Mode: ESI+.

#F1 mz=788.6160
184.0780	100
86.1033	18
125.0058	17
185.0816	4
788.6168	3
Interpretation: C44H87NO8P+; most likely C44H86NO8P as [M+H]+. No structure assigned. Class: Glycerophospholipids. Confidence 0.95. Eluted at 3.6 min.
Peak assignments: 788.6168: precursor | 184.0780: C12H10NO+

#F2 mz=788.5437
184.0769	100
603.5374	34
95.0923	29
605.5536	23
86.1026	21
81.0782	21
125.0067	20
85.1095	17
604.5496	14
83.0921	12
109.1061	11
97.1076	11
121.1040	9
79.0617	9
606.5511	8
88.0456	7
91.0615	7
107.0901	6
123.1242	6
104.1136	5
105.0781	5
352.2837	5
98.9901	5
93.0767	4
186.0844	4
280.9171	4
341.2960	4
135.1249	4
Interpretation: PS 36:2, C42H78NO10P, [M+H]+; phosphatidylserine by its class-specific fragments. Eluted at 8.7 min.
Peak assignments: 606.5511: C38H72NO4+ | 605.5536: C39H73O4+ | 603.5374: C39H71O4+ | 352.2837: C21H38NO3+ | 184.0769: C12H10NO+

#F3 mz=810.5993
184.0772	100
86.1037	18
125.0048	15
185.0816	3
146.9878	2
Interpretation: C46H85NO8P+; most likely C46H84NO8P as [M+H]+. No structure assigned. Class: Glycerophospholipids. Confidence 0.94. Eluted at 5.2 min.
Peak assignments: 184.0772: C12H10NO+

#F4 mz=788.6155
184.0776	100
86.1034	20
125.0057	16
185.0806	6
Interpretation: C44H87NO8P+; most likely C44H86NO8P as [M+H]+. No structure assigned. Class: Glycerophospholipids. Confidence 0.95. Eluted at 4.9 min.
Peak assignments: 184.0776: C12H10NO+

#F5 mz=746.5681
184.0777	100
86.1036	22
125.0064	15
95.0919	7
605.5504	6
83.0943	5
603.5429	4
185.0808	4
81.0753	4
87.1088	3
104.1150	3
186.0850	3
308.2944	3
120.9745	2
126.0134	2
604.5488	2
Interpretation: Composition C41H81NO8P+; not identified further. Class: Glycerophospholipids. Confidence 0.99. Eluted at 6.0 min.
Peak assignments: 605.5504: C39H73O4+ | 603.5429: C39H71O4+ | 184.0777: C12H10NO+

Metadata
MS platform: impact
Run type: blank
Method: organic extract, LC-MS positive
Title: Leishmania major ear infection Apr 2017
